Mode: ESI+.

{"SpectrumId": "S1", "PrecursorMz": 245.1289, "Charge": "1+", "peak_list": [[84.0450, 15, "C4H6NO+"], [86.0970, 13, "C5H12N+"], [107.0499, 13, "C7H7O+"], [110.0606, 25, "C6H8NO+"], [115.0869, 11, "C5H11N2O+"], [137.0604, 31, "C8H9O2+"], [144.0662, 12], [145.9670, 33], [173.9612, 14], [191.9725, 50], [199.1233, 54, "C13H15N2+ (loss of CH2O2)"], [227.1182, 100, "C14H15N2O+ (loss of H2O)"], [228.1232, 30], [245.1290, 91, "C14H17N2O2+ (precursor)"]]}
-> The ion is C14H17N2O2+. Retention time: 4.1 min.

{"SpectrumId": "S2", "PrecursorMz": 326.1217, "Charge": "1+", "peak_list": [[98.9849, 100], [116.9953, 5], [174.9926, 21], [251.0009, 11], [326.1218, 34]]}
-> The ion is C13H21NNaO7+. Another ion of the same compound would help confirm this. Retention time: 4.1 min.

{"SpectrumId": "S3", "PrecursorMz": 314.0922, "Charge": "1+", "peak_list": [[182.0500, 100, "C6H8N5S+"], [183.0538, 9], [314.0924, 30, "C11H16N5O4S+ (precursor)"]]}
-> Likely formula C11H15N5O4S ([M+H]+, ion C11H16N5O4S+). Retention time: 4.1 min.
Ranked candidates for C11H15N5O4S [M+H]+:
- 0.13 CSc1nc(N)c2ncn(C3OC(CO)C(O)C3O)c2n1
- 0.03 Cn1c[n+](C2OC(CO)C(O)C2O)c2nc(N)nc([S-])c21
- 0.03 CSc1nc(N)nc2c1ncn2C1OC(CO)C(O)C1O
- 0.81 other

{"SpectrumId": "S4", "PrecursorMz": 304.1396, "Charge": "1+", "peak_list": [[69.0343, 8, "C4H5O+"], [69.0708, 16, "C5H9+"], [71.0865, 5, "C5H11+"], [85.0292, 34, "C4H5O2+"], [97.0291, 19, "C5H5O2+"], [107.0498, 100, "C7H7O+"], [108.0530, 4], [114.0920, 6, "C6H12NO+"], [127.0394, 9, "C6H7O3+"], [142.0867, 55, "C7H12NO2+"], [144.0807, 8, "C10H10N+"], [184.0975, 34, "C9H14NO3+"], [208.0976, 7, "C11H14NO3+ (loss of C2H8O4)"], [250.1072, 4]]}
-> The ion is C13H22NO7+. Retention time: 4.2 min.

{"SpectrumId": "S5", "PrecursorMz": 169.0862, "Charge": "1+", "peak_list": [[85.0292, 3], [125.0603, 100, "C7H9O2+ (loss of C2H4O)"], [126.0636, 12], [128.9514, 3], [146.9618, 3], [151.0759, 9, "C9H11O2+ (loss of H2O)"], [151.0874, 2], [152.0701, 4], [169.0865, 74, "C9H13O3+ (precursor)"]]}
-> Likely formula C9H12O3 ([M+H]+, ion C9H13O3+). Retention time: 4.2 min.
Ranked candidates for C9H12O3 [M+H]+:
- 0.18 2-(4-methoxyphenoxy)ethanol, COc1ccc(OCCO)cc1
- 0.82 other

{"SpectrumId": "S6", "PrecursorMz": 173.0812, "Charge": "1+", "peak_list": [[73.0292, 28, "C3H5O2+"], [73.0656, 65, "C4H9O+"], [81.0706, 49, "C6H9+ (loss of C2H4O4)"], [101.0240, 100, "C4H5O3+ (loss of C4H8O)"], [109.0655, 71, "C7H9O+ (loss of CH2O2 + H2O)"], [110.0605, 24], [111.0446, 39, "C6H7O2+ (loss of C2H6O2)"], [127.0759, 29, "C7H11O2+ (loss of CH2O2)"], [128.0710, 35], [137.0603, 74, "C8H9O2+ (loss of 2 H2O)"], [146.0608, 25], [155.0711, 18, "C8H11O3+ (loss of H2O)"], [156.1021, 21], [173.0810, 25, "C8H13O4+ (precursor)"]]}
-> The ion is C8H13O4+. Retention time: 4.2 min.

{"SpectrumId": "S7", "PrecursorMz": 312.1658, "Charge": "1+", "peak_list": [[61.0292, 9, "C2H5O2+"], [69.0345, 16, "C4H5O+"], [69.0705, 11, "C5H9+"], [70.0659, 10], [85.0292, 100, "C4H5O2+"], [87.0448, 12, "C4H7O2+"], [87.0811, 22, "C5H11O+"], [97.0293, 22, "C5H5O2+"], [98.0608, 36], [109.0290, 10, "C6H5O2+"], [116.0712, 60], [127.0395, 32, "C6H7O3+"], [145.0499, 53, "C6H9O4+"], [163.0607, 13, "C6H11O5+"]]}
-> The ion is C12H26NO8+. Retention time: 4.2 min.

{"SpectrumId": "S8", "PrecursorMz": 180.0659, "Charge": "1+", "peak_list": [[79.0550, 9, "C6H7+"], [80.0502, 9, "C5H6N+"], [85.0292, 11, "C4H5O2+ (loss of C5H5NO)"], [106.0658, 23, "C7H8N+ (loss of C2H2O3)"], [108.0450, 100, "C6H6NO+ (loss of C3H4O2)"], [109.0483, 8], [122.0606, 8, "C7H8NO+ (loss of C2H2O2)"], [127.0395, 6, "C6H7O3+ (loss of C3H3N)"], [134.0605, 39, "C8H8NO+ (loss of CH2O2)"], [136.0760, 6, "C8H10NO+ (loss of CO2)"], [152.0710, 47, "C8H10NO2+ (loss of CO)"], [153.0748, 6], [163.0872, 10], [180.0661, 21, "C9H10NO3+ (precursor)"]]}
-> The ion is C9H10NO3+. Retention time: 4.2 min.

{"SpectrumId": "S9", "PrecursorMz": 414.1334, "Charge": "1+", "peak_list": [[70.0661, 5], [76.0224, 65, "C2H6NS+"], [84.0448, 10, "C4H6NO+"], [107.0498, 100, "C7H7O+"], [108.0529, 5], [116.0168, 18, "C4H6NOS+"], [130.0502, 6, "C5H8NO3+"], [144.0118, 12, "C5H6NO2S+"], [162.0224, 35, "C5H8NO3S+"], [179.0490, 75, "C5H11N2O3S+"], [233.0596, 14], [285.0911, 17, "C12H17N2O4S+"], [308.0927, 30, "C10H18N3O6S+"], [414.1323, 17, "C17H24N3O7S+ (precursor)"]]}
-> Putatively S-(4-Hydroxybenzyl)glutathione (C17H23N3O7S, [M+H]+): NC(CCC(=O)NC(CSCc1ccc(O)cc1)C(=O)NCC(=O)O)C(=O)O Could also be C=CC=CC=CC(=O)NC(CCC(=O)NC(CS)C(=O)NCC(=O)O)C(=O)O. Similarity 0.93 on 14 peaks. Retention time: 4.2 min.

{"SpectrumId": "S10", "PrecursorMz": 237.1350, "Charge": "1+", "peak_list": [[112.0399, 11, "C5H6NO2+"], [140.0347, 24, "C4H4N4O2+•"], [149.0718, 5, "C8H9N2O+ (loss of C3H8N2O)"], [150.0554, 39, "C8H8NO2+ (loss of C3H9N3)"], [151.0594, 4], [177.1028, 100, "C10H13N2O+ (loss of CH4N2O)"], [178.0875, 75, "C10H12NO2+ (loss of CH5N3)"], [178.1064, 13], [179.0903, 11], [192.1024, 7], [202.0986, 27, "C11H12N3O+ (loss of H2O + NH3)"], [220.0974, 7], [220.1100, 12, "C11H14N3O2+ (loss of NH3)"], [237.1361, 80, "C11H17N4O2+ (precursor)"]]}
-> The ion is C11H17N4O2+. Retention time: 4.3 min.

{"SpectrumId": "S11", "PrecursorMz": 259.1658, "Charge": "1+", "peak_list": [[73.0657, 24, "C4H9O+"], [84.0814, 27, "C5H10N+"], [97.0291, 23, "C5H5O2+"], [100.0765, 42, "C5H10NO+"], [101.0603, 33, "C5H9O2+"], [107.0498, 59, "C7H7O+"], [108.0814, 18, "C7H10N+"], [121.0650, 20, "C8H9O+"], [125.0713, 14, "C6H9N2O+"], [126.0919, 58, "C7H12NO+"], [141.0664, 21, "C6H9N2O2+"], [154.0867, 100, "C8H12NO2+"], [232.1084, 20], [259.1666, 16, "C12H23N2O4+ (precursor)"]]}
-> Likely formula C12H22N2O4 ([M+H]+, ion C12H23N2O4+). Retention time: 4.3 min.

{"SpectrumId": "S12", "PrecursorMz": 274.1444, "Charge": "1+", "peak_list": [[62.0610, 34, "C2H8NO+"], [98.0607, 2], [107.0498, 100, "C7H7O+"], [108.0532, 7], [133.0656, 15, "C9H9O+"], [168.1024, 23, "C9H14NO2+"], [169.0967, 18], [215.0377, 3], [274.1447, 10, "C16H20NO3+ (precursor)"]]}
-> Likely formula C16H19NO3 ([M+H]+, ion C16H20NO3+). Retention time: 4.3 min.
Ranked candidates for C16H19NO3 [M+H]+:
- 0.32 OCCN(Cc1ccccc1O)Cc1ccccc1O
- 0.68 other

{"SpectrumId": "S13", "PrecursorMz": 309.1815, "Charge": "1+", "peak_list": [[69.0341, 5, "C4H5O+"], [86.0972, 100, "C5H12N+"], [87.1003, 3], [107.0498, 83, "C7H7O+"], [109.0284, 3], [127.0398, 4], [136.0627, 4], [147.0445, 44, "C9H7O2+"], [148.0480, 4], [187.0605, 4], [203.1398, 70, "C9H19N2O3+"], [204.1432, 4], [205.0716, 4], [207.1250, 3]]}
-> Likely formula C16H24N2O4 ([M+H]+, ion C16H25N2O4+). Retention time: 4.3 min.

{"SpectrumId": "S14", "PrecursorMz": 213.1238, "Charge": "1+", "peak_list": [[70.0660, 35, "C4H8N+"], [88.0765, 70, "C4H10NO+"], [107.0497, 55, "C7H7O+"], [123.0445, 21, "C7H7O2+ (loss of C3H10N2O)"], [135.0446, 24, "C8H7O2+ (loss of C2H10N2O)"], [150.0915, 28, "C9H12NO+ (loss of CH5NO2)"], [151.0754, 20, "C9H11O2+ (loss of CH6N2O)"], [168.1025, 100, "C9H14NO2+ (loss of CH3NO)"], [177.1031, 28, "C10H13N2O+ (loss of 2 H2O)"], [185.0720, 32], [195.1146, 26, "C10H15N2O2+ (loss of H2O)"], [196.0978, 93, "C10H14NO3+ (loss of NH3)"], [196.1333, 23], [213.1264, 54, "C10H17N2O3+ (precursor)"]]}
-> Likely formula C10H16N2O3 ([M+H]+, ion C10H17N2O3+). Retention time: 4.3 min.
Ranked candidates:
- 0.07 5-amino-2-(pent-4-ynoylamino)pentanoic acid, C#CCCC(=O)NC(CCCN)C(=O)O as [M+H]+
- 0.03 Metyrosine, CC(N)(Cc1ccc(O)cc1)C(=O)O as [M+NH4]+
- 0.90 other

{"SpectrumId": "S15", "PrecursorMz": 172.0608, "Charge": "1+", "peak_list": [[72.0452, 21, "C3H6NO+"], [81.0708, 16, "C6H9+ (loss of CHNO4)"], [89.0717, 22], [95.0610, 23], [98.0608, 31, "C5H8NO+ (loss of C2H2O3)"], [101.0240, 17, "C4H5O3+ (loss of C3H5NO)"], [109.0655, 21], [111.0448, 16, "C6H7O2+ (loss of CH3NO2)"], [126.0555, 100, "C6H8NO2+ (loss of CH2O2)"], [126.0921, 29], [137.0600, 17], [148.9776, 26], [154.0865, 26], [172.0609, 20, "C7H10NO4+ (precursor)"]]}
-> The ion is C7H10NO4+. Retention time: 4.4 min.

{"SpectrumId": "S16", "PrecursorMz": 321.1815, "Charge": "1+", "peak_list": [[70.0660, 81, "C4H8N+"], [71.0692, 3], [72.0815, 8, "C4H10N+"], [107.0498, 100, "C7H7O+"], [108.0530, 8], [116.0712, 26, "C5H10NO2+"], [137.0599, 6, "C8H9O2+"], [215.1396, 74, "C10H19N2O3+"], [216.1429, 13], [321.1815, 48, "C17H25N2O4+ (precursor)"]]}
-> The ion is C17H25N2O4+. Retention time: 4.4 min.

{"SpectrumId": "S17", "PrecursorMz": 141.0913, "Charge": "1+", "peak_list": [[67.0551, 20, "C5H7+ (loss of C3H6O2)"], [71.0500, 21, "C4H7O+ (loss of C4H6O)"], [81.0707, 100, "C6H9+ (loss of C2H4O2)"], [85.0292, 48, "C4H5O2+ (loss of C4H8)"], [95.0863, 56, "C7H11+ (loss of CH2O2)"], [96.0452, 31], [96.0815, 21], [97.0655, 51, "C6H9O+ (loss of C2H4O)"], [100.0764, 17], [114.0919, 12], [123.0810, 29, "C8H11O+ (loss of H2O)"], [124.0399, 33], [124.0762, 16], [141.0914, 24, "C8H13O2+ (precursor)"]]}
-> The ion is C8H13O2+. Retention time: 4.4 min.

{"SpectrumId": "S18", "PrecursorMz": 576.1874, "Charge": "1+", "peak_list": [[76.0223, 26, "C2H6NS+"], [97.0292, 32, "C5H5O2+"], [107.0498, 100, "C7H7O+"], [130.0503, 38, "C5H8NO3+"], [142.0324, 22, "C6H8NOS+"], [162.0221, 23], [179.0492, 24], [208.0609, 50, "C10H10NO4+"], [238.0718, 29, "C11H12NO5+"], [274.0927, 63], [492.1431, 26, "C19H28N2O11S+•"], [540.1649, 20], [558.1760, 36], [576.1830, 44, "C23H34N3O12S+ (precursor)"]]}
-> Likely formula C23H33N3O12S ([M+H]+, ion C23H34N3O12S+). Retention time: 4.4 min.

{"SpectrumId": "S19", "PrecursorMz": 463.1586, "Charge": "1+", "peak_list": [[96.9377, 2], [122.0326, 1], [136.0622, 2], [142.1235, 2], [205.0477, 65, "C9H10NaO4+"], [206.0516, 6], [238.1656, 2], [266.0769, 7, "C11H15NaO6+•"], [463.1590, 100, "C21H28NaO10+ (precursor)"]]}
-> Likely formula C21H28O10 ([M+Na]+, ion C21H28NaO10+). Retention time: 4.4 min.
Ranked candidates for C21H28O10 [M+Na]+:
- 0.55 COc1cc(C(O)C(CO)Oc2c(OC)cc(C(O)C(O)CO)cc2OC)ccc1O
- 0.45 other

{"SpectrumId": "S20", "PrecursorMz": 169.0499, "Charge": "1+", "peak_list": [[85.0290, 3], [111.0083, 11, "C5H3O3+ (loss of C3H6O)"], [124.0764, 3], [125.0603, 68, "C7H9O2+ (loss of CO2)"], [126.0317, 22, "C6H6O3+•"], [126.0635, 8], [128.9513, 5], [141.0551, 100, "C7H9O3+ (loss of CO)"], [142.0585, 12], [146.9618, 6], [151.0757, 8], [151.0872, 5], [152.0706, 7], [169.0501, 70, "C8H9O4+ (precursor)"]]}
-> Likely formula C8H8O4 ([M+H]+, ion C8H9O4+). Retention time: 4.4 min.
Ranked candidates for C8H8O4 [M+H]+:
- 0.34 2,6-Dimethoxyquinone, COC1=CC(=O)C=C(OC)C1=O
- 0.08 3-hydroxy-4-methoxy-6-oxocyclohexa-2,4-diene-1-carbaldehyde, COC1=CC(=O)C(C=O)C=C1O
- 0.58 other

{"SpectrumId": "S21", "PrecursorMz": 121.0653, "Charge": "1+", "peak_list": [[65.0395, 6, "C5H5+ (loss of C3H4O)"], [79.0551, 8, "C6H7+ (loss of C2H2O)"], [80.0503, 9], [91.0549, 29, "C7H7+ (loss of CH2O)"], [93.0455, 15], [93.0706, 43, "C7H9+ (loss of CO)"], [94.0659, 29], [94.0740, 7], [95.0499, 11, "C6H7O+ (loss of C2H2)"], [103.0549, 33, "C8H7+ (loss of H2O)"], [104.0582, 5], [105.0342, 6, "C7H5O+ (loss of CH4)"], [105.0707, 9], [121.0656, 100, "C8H9O+ (precursor)"]]}
-> The ion is C8H9O+. Retention time: 4.4 min.

{"SpectrumId": "S22", "PrecursorMz": 241.1552, "Charge": "1+", "peak_list": [[81.0342, 10, "C5H5O+"], [84.0815, 79, "C5H10N+"], [85.0654, 4, "C5H9O+"], [85.0848, 6], [93.0374, 38], [96.0815, 9, "C6H10N+"], [107.0498, 7, "C7H7O+"], [110.0604, 5, "C6H8NO+"], [126.0919, 100, "C7H12NO+"], [127.0954, 9], [136.0620, 9], [196.0968, 4], [224.0925, 9], [241.1563, 17, "C12H21N2O3+ (precursor)"]]}
-> The ion is C12H21N2O3+. Retention time: 4.4 min.

{"SpectrumId": "S23", "PrecursorMz": 436.3431, "Charge": "1+", "peak_list": [[57.0707, 4, "C4H9+"], [62.0410, 3], [71.0863, 18, "C5H11+"], [95.0983, 4], [137.0601, 8, "C8H9O2+"], [149.0238, 100, "C8H5O3+"], [150.0275, 5], [167.0345, 19, "C8H7O4+"]]}
-> The ion is C26H46NO4+. Retention time: 4.4 min.

{"SpectrumId": "S24", "PrecursorMz": 246.1129, "Charge": "1+", "peak_list": [[81.0344, 5, "C5H5O+"], [100.0763, 5, "C5H10NO+"], [107.0498, 100, "C7H7O+"], [108.0530, 10], [113.0352, 17], [122.0607, 36, "C7H8NO+"], [123.0639, 4], [124.0762, 7, "C7H10NO+"], [127.0394, 6, "C6H7O3+"], [137.0598, 4, "C8H9O2+"], [179.0344, 5], [228.1028, 19, "C14H14NO2+ (loss of H2O)"], [229.1076, 6], [246.1133, 36, "C14H16NO3+ (precursor)"]]}
-> The ion is C14H16NO3+. Retention time: 4.5 min.

{"SpectrumId": "S25", "PrecursorMz": 183.0656, "Charge": "1+", "peak_list": [[95.0499, 74, "C6H7O+ (loss of C3H4O3)"], [113.9643, 26], [123.0446, 91, "C7H7O2+ (loss of C2H4O2)"], [124.0763, 30], [125.0605, 26, "C7H9O2+ (loss of C2H2O2)"], [131.9747, 26], [133.0290, 100, "C8H5O2+ (loss of CH6O2)"], [137.0603, 55, "C8H9O2+ (loss of CH2O2)"], [138.0917, 25], [140.0473, 24, "C7H8O3+•"], [155.0706, 29, "C8H11O3+ (loss of CO)"], [165.0549, 24, "C9H9O3+ (loss of H2O)"], [166.0864, 35], [183.0649, 20, "C9H11O4+ (precursor)"]]}
-> The ion is C9H11O4+. Retention time: 4.5 min.

{"SpectrumId": "S26", "PrecursorMz": 191.1434, "Charge": "1+", "peak_list": [[58.0661, 17], [96.0453, 9], [105.0705, 48, "C8H9+ (loss of C5H10O)"], [107.0862, 11, "C8H11+ (loss of C5H8O)"], [119.0862, 9, "C9H11+ (loss of C4H8O)"], [131.0862, 12, "C10H11+ (loss of C3H8O)"], [133.0654, 100, "C9H9O+ (loss of C4H10)"], [133.1018, 37, "C10H13+ (loss of C3H6O)"], [145.1017, 11, "C11H13+ (loss of C2H6O)"], [149.1329, 14, "C11H17+ (loss of C2H2O)"], [164.0708, 12], [173.1096, 10], [173.1328, 28, "C13H17+ (loss of H2O)"], [191.1436, 22, "C13H19O+ (precursor)"]]}
-> The ion is C13H19O+. Retention time: 4.6 min.

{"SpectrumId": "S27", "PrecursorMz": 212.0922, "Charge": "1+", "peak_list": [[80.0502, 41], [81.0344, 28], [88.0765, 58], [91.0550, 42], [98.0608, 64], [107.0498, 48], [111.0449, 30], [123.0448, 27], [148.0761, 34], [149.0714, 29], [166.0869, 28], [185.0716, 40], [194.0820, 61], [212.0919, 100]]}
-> Not annotated. Retention time: 4.6 min.

{"SpectrumId": "S28", "PrecursorMz": 529.1539, "Charge": "1+", "peak_list": [[61.9976, 1], [64.9491, 1], [161.0212, 19, "C7H6NaO3+"], [162.0258, 1], [205.1376, 1], [227.0540, 2, "C8H12NaO6+"], [325.0906, 11, "C13H18NaO8+"], [366.0926, 3], [367.1013, 18, "C15H20NaO9+"], [529.1541, 100, "C21H30NaO14+ (precursor)"]]}
-> Likely formula C21H30O14 ([M+Na]+, ion C21H30NaO14+). Retention time: 4.6 min.

{"SpectrumId": "S29", "PrecursorMz": 238.1443, "Charge": "1+", "peak_list": [[86.0610, 4], [86.0972, 50, "C5H12N+"], [87.1004, 3], [89.0605, 18], [107.0498, 100, "C7H7O+"], [108.0531, 9], [132.1025, 52, "C6H14NO2+"], [133.0863, 7], [133.1057, 5], [178.1062, 4], [192.1027, 3], [220.0968, 5], [221.1299, 5], [238.1404, 8]]}
-> Likely formula C13H19NO3 ([M+H]+, ion C13H20NO3+). Retention time: 4.6 min.

{"SpectrumId": "S30", "PrecursorMz": 308.1136, "Charge": "1+", "peak_list": [[86.0970, 19, "C5H12N+"], [87.0448, 19, "C4H7O2+"], [107.0499, 20, "C7H7O+"], [129.0915, 16, "C7H13O2+"], [134.0607, 23, "C8H8NO+"], [147.0446, 42, "C9H7O2+"], [203.1398, 14], [220.0977, 100, "C12H14NO3+ (loss of C3H4O3)"], [221.1018, 12], [238.1081, 16, "C12H16NO4+ (loss of C3H2O2)"], [266.1035, 70, "C13H16NO5+ (loss of C2H2O)"], [267.1067, 13], [281.1291, 17], [308.1129, 26, "C15H18NO6+ (precursor)"]]}
-> The ion is C15H18NO6+. Retention time: 4.6 min.

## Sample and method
Species: Cyrtopodium glutiniferum
Acquired on: Q Exactive Plus
Preparation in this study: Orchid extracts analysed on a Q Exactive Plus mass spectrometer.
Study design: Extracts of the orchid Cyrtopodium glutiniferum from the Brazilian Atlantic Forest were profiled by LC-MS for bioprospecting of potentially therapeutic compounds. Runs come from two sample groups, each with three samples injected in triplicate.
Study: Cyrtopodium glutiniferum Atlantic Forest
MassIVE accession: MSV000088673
